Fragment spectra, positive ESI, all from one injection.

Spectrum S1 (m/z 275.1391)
95.0492 42 C6H7O+
105.0335 999 C7H5O+
125.1075 53 C7H13N2+
191.0703 71 C11H11O3+
257.1536 40
Call: Ion C15H19N2O3+, likely [M+H]+ of C15H18N2O3; structure open. Another ion of the same compound would help confirm this. Estimated probability 0.91. Observed at 495 s.

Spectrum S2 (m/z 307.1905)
95.0856 167 C7H11+
97.0648 250 C6H9O+
107.0856 74 C8H11+
109.0648 68 C7H9O+
113.0961 531 C7H13O+
155.1067 999 C9H15O2+
205.1225 89 C13H17O2+
271.1694 95 C18H23O2+
289.1797 158 C18H25O3+
307.1895 200 C18H27O4+ (precursor)
Call: The ion is C18H27O4+. Estimated probability 1.00. Observed at 495 s.

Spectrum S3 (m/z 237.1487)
83.0857 324 C6H11+
107.0855 325 C8H11+
111.0441 310 C6H7O2+
111.1168 487 C8H15+
149.1325 386 C11H17+
159.1169 353 C12H15+
177.1274 380 C12H17O+
179.1067 789 C11H15O2+
195.1379 686 C12H19O2+
237.1485 999 C14H21O3+ (precursor)
Call: Ion C14H21O3+, likely [M+H]+ of C14H20O3; structure open. Estimated probability 0.78. Observed at 497 s.

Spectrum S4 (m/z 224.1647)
152.1070 44 C9H14NO+
163.0992 37
164.1070 253 C10H14NO+
178.1226 52 C11H16NO+
206.1540 787 C13H20NO+
224.1646 999 C13H22NO2+ (precursor)
Call: Ion C13H22NO2+, likely [M+H]+ of C13H21NO2; structure open. Estimated probability 0.86. Observed at 494 s.

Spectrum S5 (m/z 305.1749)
109.0648 123 C7H9O+
119.0855 138 C9H11+
159.1173 143 C12H15+
171.1171 123 C13H15+
185.1327 121 C14H17+
245.1539 158 C16H21O2+
259.1692 186 C17H23O2+
269.1535 127 C18H21O2+
287.1641 357 C18H23O3+
305.1720 999 C18H25O4+ (precursor)
Call: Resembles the [M+H]+ spectrum of parthenolide (C=C1C(=O)OC2C1CCC(C)=CCCC1(C)OC21, m/z 249.1485); the precursor differs by +C3H4O. That gives C18H24O4 ([M+H]+). The formula is firmer than the structure. Observed at 502 s.

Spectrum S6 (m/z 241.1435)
107.0856 318 C8H11+
121.1012 999 C9H13+
125.0962 421 C8H13O+
135.1169 961 C10H15+
163.1118 501 C11H15O+
177.1275 229 C12H17O+
181.1224 349 C11H17O2+
205.1224 552 C13H17O2+
223.1331 395 C13H19O3+
241.1433 671 C13H21O4+ (precursor)
Call: Ion C13H21O4+, likely [M+H]+ of C13H20O4; structure open. Estimated probability 0.96. Observed at 503 s.

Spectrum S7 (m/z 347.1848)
93.0700 74 C7H9+
105.0701 77 C8H9+
107.0854 66 C8H11+
133.0647 213 C9H9O+
153.0910 241 C9H13O2+
283.1696 98 C19H23O2+
285.1486 267 C18H21O3+
301.1796 117 C19H25O3+
329.1742 179 C20H25O4+
347.1835 999 C20H27O5+ (precursor)
Call: The ion is C20H27O5+. Estimated probability 1.00. Observed at 496 s.

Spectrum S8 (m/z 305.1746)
109.0648 157 C7H9O+
157.1011 139 C12H13+
159.1168 156 C12H15+
187.1118 182 C13H15O+
203.1066 179 C13H15O2+
227.1432 139 C16H19O+
245.1539 153 C16H21O2+
259.1699 194 C17H23O2+
287.1641 399 C18H23O3+
305.1725 999 C18H25O4+ (precursor)
Call: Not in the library, but it fragments like parthenolide (C=C1C(=O)OC2C1CCC(C)=CCCC1(C)OC21) offset by +56.0262 = +C3H4O. Formula C18H24O4, [M+H]+. The link is tentative. Observed at 496 s.

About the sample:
Source given for the study: environmental samples
Instrument: Q Exactive
Sample: time: initial; extract: PPL solid-phase extraction, methanol eluate; material: seawater dissolved organic matter extract; setting: dark incubation experiment
Title: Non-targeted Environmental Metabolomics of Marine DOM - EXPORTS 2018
